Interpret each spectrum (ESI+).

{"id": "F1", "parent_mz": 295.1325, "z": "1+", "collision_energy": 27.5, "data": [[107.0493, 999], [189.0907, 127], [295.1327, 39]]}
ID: Ion formula C19H19O3+; adduct and structure open. (p = 0.97).
Peak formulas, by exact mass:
295.1327: C19H19O3+ (precursor)
189.0907: C12H13O2+
107.0493: C7H7O+

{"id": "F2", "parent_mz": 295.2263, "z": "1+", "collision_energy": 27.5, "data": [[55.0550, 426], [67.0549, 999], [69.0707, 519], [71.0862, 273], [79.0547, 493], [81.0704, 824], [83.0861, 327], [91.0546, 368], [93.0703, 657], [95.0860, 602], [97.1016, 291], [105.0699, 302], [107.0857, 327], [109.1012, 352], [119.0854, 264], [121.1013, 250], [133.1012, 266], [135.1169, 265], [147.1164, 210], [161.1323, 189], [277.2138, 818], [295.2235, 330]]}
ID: Ion formula C18H31O3+; adduct and structure open. (p = 1.00).
Peak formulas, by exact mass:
295.2235: C18H31O3+ (precursor)
161.1323: C12H17+
147.1164: C11H15+
135.1169: C10H15+
133.1012: C10H13+
121.1013: C9H13+
119.0854: C9H11+
109.1012: C8H13+
107.0857: C8H11+
105.0699: C8H9+
97.1016: C7H13+
95.0860: C7H11+
93.0703: C7H9+
91.0546: C7H7+
83.0861: C6H11+
81.0704: C6H9+
79.0547: C6H7+
71.0862: C5H11+
69.0707: C5H9+
67.0549: C5H7+
55.0550: C4H7+

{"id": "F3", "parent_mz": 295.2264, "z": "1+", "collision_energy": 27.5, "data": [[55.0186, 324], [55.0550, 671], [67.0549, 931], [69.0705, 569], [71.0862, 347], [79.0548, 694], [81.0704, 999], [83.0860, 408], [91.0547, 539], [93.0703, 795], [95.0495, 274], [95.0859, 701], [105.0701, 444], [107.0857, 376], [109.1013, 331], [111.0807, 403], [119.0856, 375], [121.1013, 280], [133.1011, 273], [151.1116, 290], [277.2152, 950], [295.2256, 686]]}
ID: Ion formula C18H31O3+; adduct and structure open. (p = 1.00).
Peak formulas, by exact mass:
295.2256: C18H31O3+ (precursor)
277.2152: C18H29O2+
151.1116: C10H15O+
133.1011: C10H13+
121.1013: C9H13+
119.0856: C9H11+
111.0807: C7H11O+
109.1013: C8H13+
107.0857: C8H11+
105.0701: C8H9+
95.0859: C7H11+
95.0495: C6H7O+
93.0703: C7H9+
91.0547: C7H7+
83.0860: C6H11+
81.0704: C6H9+
79.0548: C6H7+
71.0862: C5H11+
69.0705: C5H9+
67.0549: C5H7+
55.0550: C4H7+
55.0186: C3H3O+

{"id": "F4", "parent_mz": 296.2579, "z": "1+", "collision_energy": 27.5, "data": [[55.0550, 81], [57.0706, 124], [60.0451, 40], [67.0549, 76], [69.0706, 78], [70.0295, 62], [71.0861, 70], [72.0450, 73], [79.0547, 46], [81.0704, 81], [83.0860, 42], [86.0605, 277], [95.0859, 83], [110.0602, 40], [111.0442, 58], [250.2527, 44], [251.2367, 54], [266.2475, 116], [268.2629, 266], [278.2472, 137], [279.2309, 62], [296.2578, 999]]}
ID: Ion formula C18H34NO2+; adduct and structure open. (p = 0.98).
Peak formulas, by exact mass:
296.2578: C18H34NO2+ (precursor)
279.2309: C18H31O2+
278.2472: C18H32NO+
268.2629: C17H34NO+
266.2475: C17H32NO+
251.2367: C17H31O+
250.2527: C17H32N+
111.0442: C6H7O2+
110.0602: C6H8NO+
95.0859: C7H11+
86.0605: C4H8NO+
83.0860: C6H11+
81.0704: C6H9+
79.0547: C6H7+
72.0450: C3H6NO+
71.0861: C5H11+
70.0295: C3H4NO+
69.0706: C5H9+
67.0549: C5H7+
60.0451: C2H6NO+
57.0706: C4H9+
55.0550: C4H7+

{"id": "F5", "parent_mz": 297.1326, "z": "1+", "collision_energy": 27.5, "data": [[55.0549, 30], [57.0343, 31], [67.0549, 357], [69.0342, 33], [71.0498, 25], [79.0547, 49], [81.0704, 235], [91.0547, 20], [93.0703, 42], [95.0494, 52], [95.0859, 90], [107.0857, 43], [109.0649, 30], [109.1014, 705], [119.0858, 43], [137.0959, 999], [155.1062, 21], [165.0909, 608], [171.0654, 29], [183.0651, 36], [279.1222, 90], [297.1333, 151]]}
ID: Ion C15H21O6+, likely [M+H]+ of C15H20O6; structure open. (p = 0.80).
Peak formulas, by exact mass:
297.1333: C15H21O6+ (precursor)
279.1222: C15H19O5+
165.0909: C10H13O2+
137.0959: C9H13O+
119.0858: C9H11+
109.1014: C8H13+
107.0857: C8H11+
95.0859: C7H11+
95.0494: C6H7O+
93.0703: C7H9+
81.0704: C6H9+
79.0547: C6H7+
67.0549: C5H7+

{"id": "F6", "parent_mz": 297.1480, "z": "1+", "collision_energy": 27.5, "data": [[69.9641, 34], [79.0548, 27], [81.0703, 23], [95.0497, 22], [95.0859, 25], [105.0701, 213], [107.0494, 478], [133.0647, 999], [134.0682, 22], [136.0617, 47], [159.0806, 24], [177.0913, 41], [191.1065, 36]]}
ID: Ion formula C19H21O3+; adduct and structure open. (p = 1.00).
Peak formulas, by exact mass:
177.0913: C11H13O2+
133.0647: C9H9O+
107.0494: C7H7O+
105.0701: C8H9+

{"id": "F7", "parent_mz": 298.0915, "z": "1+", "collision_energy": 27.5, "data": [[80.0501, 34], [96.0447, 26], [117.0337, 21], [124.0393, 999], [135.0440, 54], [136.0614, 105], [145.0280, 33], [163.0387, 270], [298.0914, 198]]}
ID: Ion C13H16NO7+, likely [M+H]+ of C13H15NO7; structure open. (p = 0.78).
Peak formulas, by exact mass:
298.0914: C13H16NO7+ (precursor)
163.0387: C9H7O3+
135.0440: C8H7O2+
124.0393: C6H6NO2+
Candidates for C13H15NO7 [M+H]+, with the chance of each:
0.14 O=C(OC1CC(O)(C(=O)O)CC(O)C1O)c1cccnc1 (in silico)
0.86 none of these

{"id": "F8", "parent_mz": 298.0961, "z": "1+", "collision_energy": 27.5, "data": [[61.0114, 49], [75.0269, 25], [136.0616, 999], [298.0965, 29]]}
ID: C11H15N5O3S, seen as [M+H]+. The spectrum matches 5'-methylthioadenosine, CSCC1OC(n2cnc3c(N)ncnc32)C(O)C1O (MSI level 2).
Peak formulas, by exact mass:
298.0965: C11H16N5O3S+ (precursor)
136.0616: C5H6N5+ protonated adenine
75.0269: C3H7S+
61.0114: C2H5S+

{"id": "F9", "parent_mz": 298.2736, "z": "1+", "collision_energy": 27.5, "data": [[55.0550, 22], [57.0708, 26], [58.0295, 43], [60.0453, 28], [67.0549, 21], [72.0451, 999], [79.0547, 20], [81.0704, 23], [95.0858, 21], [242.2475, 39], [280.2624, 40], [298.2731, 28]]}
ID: Ion formula C18H36NO2+; adduct and structure open. (p = 1.00).
Peak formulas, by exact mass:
298.2731: C18H36NO2+ (precursor)
280.2624: C18H34NO+
72.0451: C3H6NO+
58.0295: C2H4NO+

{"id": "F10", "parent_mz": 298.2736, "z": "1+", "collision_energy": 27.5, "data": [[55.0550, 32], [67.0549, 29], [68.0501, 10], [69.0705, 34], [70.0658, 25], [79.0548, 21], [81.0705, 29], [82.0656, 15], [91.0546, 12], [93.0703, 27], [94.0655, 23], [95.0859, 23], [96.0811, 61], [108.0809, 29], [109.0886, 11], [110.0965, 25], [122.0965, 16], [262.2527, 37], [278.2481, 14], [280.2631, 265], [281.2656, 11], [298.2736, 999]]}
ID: Ion C18H36NO2+, likely [M+H]+ of C18H35NO2; structure open. (p = 0.84).
Peak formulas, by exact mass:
298.2736: C18H36NO2+ (precursor)
280.2631: C18H34NO+
262.2527: C18H32N+
122.0965: C8H12N+
110.0965: C7H12N+
108.0809: C7H10N+
96.0811: C6H10N+
95.0859: C7H11+
94.0655: C6H8N+
93.0703: C7H9+
91.0546: C7H7+
82.0656: C5H8N+
81.0705: C6H9+
79.0548: C6H7+
70.0658: C4H8N+
69.0705: C5H9+
67.0549: C5H7+
55.0550: C4H7+

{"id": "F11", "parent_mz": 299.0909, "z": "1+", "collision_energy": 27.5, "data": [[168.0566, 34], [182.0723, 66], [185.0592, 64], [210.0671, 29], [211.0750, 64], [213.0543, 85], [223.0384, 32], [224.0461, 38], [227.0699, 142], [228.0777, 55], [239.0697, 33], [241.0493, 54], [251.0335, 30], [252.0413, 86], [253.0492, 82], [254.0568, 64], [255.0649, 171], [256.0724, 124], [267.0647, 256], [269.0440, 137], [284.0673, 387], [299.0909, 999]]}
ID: Ion C17H15O5+, likely [M+H]+ of C17H14O5; structure open. (p = 0.87).
Peak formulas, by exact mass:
299.0909: C17H15O5+ (precursor)
284.0673: C16H12O5+•
269.0440: C15H9O5+
267.0647: C16H11O4+
256.0724: C15H12O4+•
255.0649: C15H11O4+
254.0568: C15H10O4+•
253.0492: C15H9O4+
252.0413: C15H8O4+•
241.0493: C14H9O4+
239.0697: C15H11O3+
228.0777: C14H12O3+•
227.0699: C14H11O3+
213.0543: C13H9O3+
211.0750: C14H11O2+
185.0592: C12H9O2+
182.0723: C13H10O+•
Candidates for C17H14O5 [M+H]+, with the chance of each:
0.07 3,7,8-trimethoxyphenanthrene-1,4-dione, COC1=CC(=O)c2ccc3c(OC)c(OC)ccc3c2C1=O
0.06 3,6,8-trimethoxyphenanthrene-1,4-dione, COC1=CC(=O)c2ccc3c(OC)cc(OC)cc3c2C1=O
0.87 none of these

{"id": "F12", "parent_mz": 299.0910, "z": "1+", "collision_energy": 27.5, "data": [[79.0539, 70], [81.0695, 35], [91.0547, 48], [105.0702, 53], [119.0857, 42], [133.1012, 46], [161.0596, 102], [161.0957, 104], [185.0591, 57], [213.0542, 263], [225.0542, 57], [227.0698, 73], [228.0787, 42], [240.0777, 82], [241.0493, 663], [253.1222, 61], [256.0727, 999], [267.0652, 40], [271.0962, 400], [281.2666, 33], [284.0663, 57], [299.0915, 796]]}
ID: Ion formula C17H15O5+; adduct and structure open. (p = 0.99).
Peak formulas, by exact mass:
299.0915: C17H15O5+ (precursor)
271.0962: C16H15O4+
267.0652: C16H11O4+
256.0727: C15H12O4+•
241.0493: C14H9O4+
227.0698: C14H11O3+
225.0542: C14H9O3+
213.0542: C13H9O3+
185.0591: C12H9O2+
161.0596: C10H9O2+
119.0857: C9H11+
105.0702: C8H9+
91.0547: C7H7+
79.0539: C6H7+

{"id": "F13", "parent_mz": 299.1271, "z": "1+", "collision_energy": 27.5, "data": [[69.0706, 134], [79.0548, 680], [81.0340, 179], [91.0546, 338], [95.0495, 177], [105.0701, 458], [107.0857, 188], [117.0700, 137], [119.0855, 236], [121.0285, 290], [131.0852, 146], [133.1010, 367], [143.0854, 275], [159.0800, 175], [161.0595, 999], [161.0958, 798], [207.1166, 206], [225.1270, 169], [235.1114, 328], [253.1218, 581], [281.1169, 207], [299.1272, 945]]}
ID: Ion formula C18H19O4+; adduct and structure open. (p = 1.00).
Peak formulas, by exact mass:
299.1272: C18H19O4+ (precursor)
281.1169: C18H17O3+
253.1218: C17H17O2+
235.1114: C17H15O+
225.1270: C16H17O+
207.1166: C16H15+
161.0958: C11H13O+
161.0595: C10H9O2+
159.0800: C11H11O+
143.0854: C11H11+
133.1010: C10H13+
131.0852: C10H11+
121.0285: C7H5O2+
119.0855: C9H11+
117.0700: C9H9+
107.0857: C8H11+
105.0701: C8H9+
95.0495: C6H7O+
91.0546: C7H7+
81.0340: C5H5O+
79.0548: C6H7+
69.0706: C5H9+

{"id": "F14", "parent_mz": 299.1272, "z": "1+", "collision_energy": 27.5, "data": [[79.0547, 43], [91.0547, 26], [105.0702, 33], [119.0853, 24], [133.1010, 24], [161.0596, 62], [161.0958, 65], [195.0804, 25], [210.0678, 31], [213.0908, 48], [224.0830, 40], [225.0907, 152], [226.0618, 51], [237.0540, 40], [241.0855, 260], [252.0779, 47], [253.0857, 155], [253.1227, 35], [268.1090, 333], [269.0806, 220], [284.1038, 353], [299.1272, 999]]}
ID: Ion C18H19O4+, likely [M+H]+ of C18H18O4; structure open. (p = 0.96).
Peak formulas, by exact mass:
299.1272: C18H19O4+ (precursor)
284.1038: C17H16O4+•
269.0806: C16H13O4+
268.1090: C17H16O3+•
253.1227: C17H17O2+
253.0857: C16H13O3+
252.0779: C16H12O3+•
241.0855: C15H13O3+
237.0540: C15H9O3+
226.0618: C14H10O3+•
225.0907: C15H13O2+
224.0830: C15H12O2+•
213.0908: C14H13O2+
195.0804: C14H11O+
161.0958: C11H13O+
161.0596: C10H9O2+
133.1010: C10H13+
119.0853: C9H11+
105.0702: C8H9+
91.0547: C7H7+
79.0547: C6H7+

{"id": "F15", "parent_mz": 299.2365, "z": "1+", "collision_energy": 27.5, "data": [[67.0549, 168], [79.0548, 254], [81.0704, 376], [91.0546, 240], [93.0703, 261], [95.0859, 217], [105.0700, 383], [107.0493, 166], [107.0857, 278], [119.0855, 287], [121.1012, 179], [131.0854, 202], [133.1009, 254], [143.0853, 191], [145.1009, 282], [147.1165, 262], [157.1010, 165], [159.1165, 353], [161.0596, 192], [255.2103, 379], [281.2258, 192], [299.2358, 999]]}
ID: Ion formula C21H31O+; adduct and structure open. (p = 1.00).
Peak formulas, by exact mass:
299.2358: C21H31O+ (precursor)
281.2258: C21H29+
255.2103: C19H27+
159.1165: C12H15+
157.1010: C12H13+
147.1165: C11H15+
145.1009: C11H13+
143.0853: C11H11+
133.1009: C10H13+
131.0854: C10H11+
121.1012: C9H13+
119.0855: C9H11+
107.0857: C8H11+
107.0493: C7H7O+
105.0700: C8H9+
95.0859: C7H11+
93.0703: C7H9+
91.0546: C7H7+
81.0704: C6H9+
79.0548: C6H7+
67.0549: C5H7+
Candidates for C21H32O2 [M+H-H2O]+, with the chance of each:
0.21 5beta-pregnan-3,20-dione, CC(=O)C1CCC2C3CCC4CC(=O)CCC4(C)C3CCC12C
0.07 CC(=O)C1CCC2C3CC=C4CCCCC4(C)C3C(O)CC12C
0.03 CC(=O)C1CCC2C3CCC4CC=CCC4(C)C3CC(O)C12C (in silico)
0.69 none of these

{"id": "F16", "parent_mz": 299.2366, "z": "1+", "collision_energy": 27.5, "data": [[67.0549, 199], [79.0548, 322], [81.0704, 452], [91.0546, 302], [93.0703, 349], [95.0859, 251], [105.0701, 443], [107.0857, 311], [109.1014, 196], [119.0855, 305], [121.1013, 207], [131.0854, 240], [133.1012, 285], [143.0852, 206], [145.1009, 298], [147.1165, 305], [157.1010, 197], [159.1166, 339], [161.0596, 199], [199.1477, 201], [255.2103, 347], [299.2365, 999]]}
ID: Ion formula C21H31O+; adduct and structure open. (p = 1.00).
Peak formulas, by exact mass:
299.2365: C21H31O+ (precursor)
255.2103: C19H27+
199.1477: C15H19+
159.1166: C12H15+
157.1010: C12H13+
147.1165: C11H15+
145.1009: C11H13+
143.0852: C11H11+
133.1012: C10H13+
131.0854: C10H11+
121.1013: C9H13+
119.0855: C9H11+
109.1014: C8H13+
107.0857: C8H11+
105.0701: C8H9+
95.0859: C7H11+
93.0703: C7H9+
91.0546: C7H7+
81.0704: C6H9+
79.0548: C6H7+
67.0549: C5H7+

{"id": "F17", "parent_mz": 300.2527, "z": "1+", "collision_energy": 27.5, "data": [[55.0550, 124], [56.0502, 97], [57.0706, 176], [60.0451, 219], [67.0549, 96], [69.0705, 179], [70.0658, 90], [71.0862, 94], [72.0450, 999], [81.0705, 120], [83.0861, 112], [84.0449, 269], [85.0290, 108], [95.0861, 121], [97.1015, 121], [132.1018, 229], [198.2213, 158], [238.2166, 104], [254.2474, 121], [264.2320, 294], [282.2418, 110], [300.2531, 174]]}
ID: Ion formula C17H34NO3+; adduct and structure open. (p = 0.99).
Peak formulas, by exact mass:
300.2531: C17H34NO3+ (precursor)
282.2418: C17H32NO2+
264.2320: C17H30NO+
254.2474: C16H32NO+
238.2166: C15H28NO+
198.2213: C13H28N+
132.1018: C6H14NO2+
97.1015: C7H13+
95.0861: C7H11+
85.0290: C4H5O2+
84.0449: C4H6NO+
83.0861: C6H11+
81.0705: C6H9+
72.0450: C3H6NO+
71.0862: C5H11+
70.0658: C4H8N+
69.0705: C5H9+
67.0549: C5H7+
60.0451: C2H6NO+
57.0706: C4H9+
56.0502: C3H6N+
55.0550: C4H7+

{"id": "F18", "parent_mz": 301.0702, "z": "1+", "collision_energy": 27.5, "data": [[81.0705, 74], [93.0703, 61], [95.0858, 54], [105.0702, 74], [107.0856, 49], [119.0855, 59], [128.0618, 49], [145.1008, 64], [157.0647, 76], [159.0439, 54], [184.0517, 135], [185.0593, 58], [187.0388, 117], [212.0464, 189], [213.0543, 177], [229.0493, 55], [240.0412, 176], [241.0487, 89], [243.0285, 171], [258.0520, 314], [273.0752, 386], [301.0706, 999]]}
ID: Ion formula C16H13O6+; adduct and structure open. (p = 1.00).
Peak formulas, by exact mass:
301.0706: C16H13O6+ (precursor)
273.0752: C15H13O5+
258.0520: C14H10O5+•
243.0285: C13H7O5+
241.0487: C14H9O4+
240.0412: C14H8O4+•
229.0493: C13H9O4+
213.0543: C13H9O3+
212.0464: C13H8O3+•
187.0388: C11H7O3+
185.0593: C12H9O2+
184.0517: C12H8O2+•
159.0439: C10H7O2+
157.0647: C11H9O+
128.0618: C10H8+•
105.0702: C8H9+

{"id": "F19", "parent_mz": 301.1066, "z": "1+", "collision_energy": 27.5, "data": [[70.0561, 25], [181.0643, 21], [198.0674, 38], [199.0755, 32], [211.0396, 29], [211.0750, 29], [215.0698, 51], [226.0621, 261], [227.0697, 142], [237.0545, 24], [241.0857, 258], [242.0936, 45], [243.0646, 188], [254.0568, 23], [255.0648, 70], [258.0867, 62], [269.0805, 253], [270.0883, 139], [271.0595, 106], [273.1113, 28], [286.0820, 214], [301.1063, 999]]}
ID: Ion C17H17O5+, likely [M+H]+ of C17H16O5; structure open. (p = 0.94).
Peak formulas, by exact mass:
301.1063: C17H17O5+ (precursor)
273.1113: C16H17O4+
271.0595: C15H11O5+
270.0883: C16H14O4+•
269.0805: C16H13O4+
255.0648: C15H11O4+
243.0646: C14H11O4+
242.0936: C15H14O3+•
241.0857: C15H13O3+
237.0545: C15H9O3+
227.0697: C14H11O3+
226.0621: C14H10O3+•
215.0698: C13H11O3+
211.0750: C14H11O2+
211.0396: C13H7O3+
199.0755: C13H11O2+
198.0674: C13H10O2+•
181.0643: C13H9O+
Candidates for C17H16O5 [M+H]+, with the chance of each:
0.10 3,4,6-trimethoxyphenanthrene-2,7-diol, COc1cc2c(ccc3cc(O)c(OC)c(OC)c32)cc1O
0.90 none of these

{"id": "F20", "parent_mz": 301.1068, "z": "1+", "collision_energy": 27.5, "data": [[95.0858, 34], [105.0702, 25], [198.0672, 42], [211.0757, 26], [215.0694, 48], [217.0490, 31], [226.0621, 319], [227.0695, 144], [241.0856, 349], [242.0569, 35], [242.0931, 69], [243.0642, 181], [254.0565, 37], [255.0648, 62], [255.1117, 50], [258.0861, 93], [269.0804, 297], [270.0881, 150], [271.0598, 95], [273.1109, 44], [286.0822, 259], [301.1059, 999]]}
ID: Ion C17H17O5+, likely [M+H]+ of C17H16O5; structure open. (p = 0.94).
Peak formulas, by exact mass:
301.1059: C17H17O5+ (precursor)
286.0822: C16H14O5+•
273.1109: C16H17O4+
271.0598: C15H11O5+
270.0881: C16H14O4+•
269.0804: C16H13O4+
255.0648: C15H11O4+
254.0565: C15H10O4+•
243.0642: C14H11O4+
242.0931: C15H14O3+•
242.0569: C14H10O4+•
241.0856: C15H13O3+
227.0695: C14H11O3+
226.0621: C14H10O3+•
217.0490: C12H9O4+
215.0694: C13H11O3+
211.0757: C14H11O2+
198.0672: C13H10O2+•
105.0702: C8H9+
95.0858: C7H11+
Candidates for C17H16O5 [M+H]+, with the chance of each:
0.10 3,4,6-trimethoxyphenanthrene-2,7-diol, COc1cc2c(ccc3cc(O)c(OC)c(OC)c32)cc1O
0.90 none of these

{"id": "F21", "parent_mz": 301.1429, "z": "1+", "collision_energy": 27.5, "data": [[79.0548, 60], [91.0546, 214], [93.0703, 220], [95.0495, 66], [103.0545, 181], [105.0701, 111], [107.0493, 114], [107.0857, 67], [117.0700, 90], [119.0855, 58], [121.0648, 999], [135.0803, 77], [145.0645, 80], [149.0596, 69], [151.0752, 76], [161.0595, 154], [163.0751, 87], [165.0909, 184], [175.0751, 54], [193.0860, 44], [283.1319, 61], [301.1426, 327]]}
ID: Ion formula C18H21O4+; adduct and structure open. (p = 1.00).
Peak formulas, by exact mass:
301.1426: C18H21O4+ (precursor)
283.1319: C18H19O3+
193.0860: C11H13O3+
175.0751: C11H11O2+
165.0909: C10H13O2+
163.0751: C10H11O2+
161.0595: C10H9O2+
151.0752: C9H11O2+
149.0596: C9H9O2+
145.0645: C10H9O+
135.0803: C9H11O+
121.0648: C8H9O+
119.0855: C9H11+
117.0700: C9H9+
107.0857: C8H11+
107.0493: C7H7O+
105.0701: C8H9+
103.0545: C8H7+
95.0495: C6H7O+
93.0703: C7H9+
91.0546: C7H7+
79.0548: C6H7+

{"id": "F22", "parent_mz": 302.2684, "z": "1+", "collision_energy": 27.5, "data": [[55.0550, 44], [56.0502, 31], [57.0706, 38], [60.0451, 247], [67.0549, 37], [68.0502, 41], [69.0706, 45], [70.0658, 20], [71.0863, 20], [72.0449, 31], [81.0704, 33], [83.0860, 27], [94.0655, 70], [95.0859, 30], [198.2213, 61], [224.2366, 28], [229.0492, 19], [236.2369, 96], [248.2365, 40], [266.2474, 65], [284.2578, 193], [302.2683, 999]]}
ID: Ion C17H36NO3+, likely [M+H]+ of C17H35NO3; structure open. (p = 0.91).
Peak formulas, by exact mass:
302.2683: C17H36NO3+ (precursor)
284.2578: C17H34NO2+
266.2474: C17H32NO+
248.2365: C17H30N+
236.2369: C16H30N+
224.2366: C15H30N+
198.2213: C13H28N+
95.0859: C7H11+
94.0655: C6H8N+
83.0860: C6H11+
81.0704: C6H9+
72.0449: C3H6NO+
71.0863: C5H11+
70.0658: C4H8N+
69.0706: C5H9+
68.0502: C4H6N+
67.0549: C5H7+
60.0451: C2H6NO+
57.0706: C4H9+
56.0502: C3H6N+
55.0550: C4H7+

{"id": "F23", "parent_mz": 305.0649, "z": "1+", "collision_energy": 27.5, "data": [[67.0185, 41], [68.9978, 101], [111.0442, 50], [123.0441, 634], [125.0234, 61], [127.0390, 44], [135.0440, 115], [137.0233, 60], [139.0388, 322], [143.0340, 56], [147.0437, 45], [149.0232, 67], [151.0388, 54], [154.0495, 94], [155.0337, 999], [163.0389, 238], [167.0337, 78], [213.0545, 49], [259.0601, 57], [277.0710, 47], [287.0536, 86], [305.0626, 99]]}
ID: Ion C15H13O7+, likely [M+H]+ of C15H12O7; structure open. (p = 0.89).
Peak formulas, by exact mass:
305.0626: C15H13O7+ (precursor)
287.0536: C15H11O6+
277.0710: C14H13O6+
259.0601: C14H11O5+
213.0545: C13H9O3+
167.0337: C8H7O4+
163.0389: C9H7O3+
155.0337: C7H7O4+
151.0388: C8H7O3+
149.0232: C8H5O3+
147.0437: C9H7O2+
143.0340: C6H7O4+
139.0388: C7H7O3+
137.0233: C7H5O3+
135.0440: C8H7O2+
127.0390: C6H7O3+
125.0234: C6H5O3+
123.0441: C7H7O2+
111.0442: C6H7O2+
68.9978: C3HO2+
67.0185: C4H3O+

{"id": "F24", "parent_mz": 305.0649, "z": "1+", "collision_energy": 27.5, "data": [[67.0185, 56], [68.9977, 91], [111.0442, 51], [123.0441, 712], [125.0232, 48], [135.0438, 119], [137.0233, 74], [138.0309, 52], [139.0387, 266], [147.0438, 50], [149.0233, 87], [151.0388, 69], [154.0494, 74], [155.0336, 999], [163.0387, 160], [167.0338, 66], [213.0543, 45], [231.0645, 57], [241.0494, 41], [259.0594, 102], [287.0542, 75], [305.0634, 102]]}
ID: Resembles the [M+H]+ spectrum of Gossypetin (O=c1c(O)c(-c2ccc(O)c(O)c2)oc2c(O)c(O)cc(O)c12, m/z 319.0448); the precursor differs by +H2 -O. (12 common, 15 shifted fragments) That gives C15H12O7 ([M+H]+). The link is tentative.
Peak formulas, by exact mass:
305.0634: C15H13O7+ (precursor)
287.0542: C15H11O6+
259.0594: C14H11O5+
241.0494: C14H9O4+
231.0645: C13H11O4+
213.0543: C13H9O3+
167.0338: C8H7O4+
163.0387: C9H7O3+
155.0336: C7H7O4+
149.0233: C8H5O3+
147.0438: C9H7O2+
139.0387: C7H7O3+
137.0233: C7H5O3+
135.0438: C8H7O2+
125.0232: C6H5O3+
123.0441: C7H7O2+
111.0442: C6H7O2+
68.9977: C3HO2+

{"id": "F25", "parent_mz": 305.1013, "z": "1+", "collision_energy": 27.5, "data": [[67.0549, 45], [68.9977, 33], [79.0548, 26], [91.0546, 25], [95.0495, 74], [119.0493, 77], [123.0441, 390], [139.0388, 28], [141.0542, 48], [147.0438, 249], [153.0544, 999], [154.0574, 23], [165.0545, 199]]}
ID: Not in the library, but it fragments like Loureirin D (COc1cc(O)cc(O)c1CCC(=O)c1ccc(O)cc1) offset by +15.9949 = +O. (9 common, 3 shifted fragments) Likely C16H16O6, observed as [M+H]+. Suggests an extra oxygen (hydroxylated or oxidized form). The scaffold is a hypothesis.
Peak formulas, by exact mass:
165.0545: C9H9O3+
153.0544: C8H9O3+
147.0438: C9H7O2+
141.0542: C7H9O3+
139.0388: C7H7O3+
123.0441: C7H7O2+
119.0493: C8H7O+
95.0495: C6H7O+
79.0548: C6H7+
68.9977: C3HO2+
67.0549: C5H7+

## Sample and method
Study organism: Dioscorea bulbifera
MS platform: Q Exactive
Data set: Reference metabolome of Dioscorea bulbifera, several tissues, redundant spectra removed
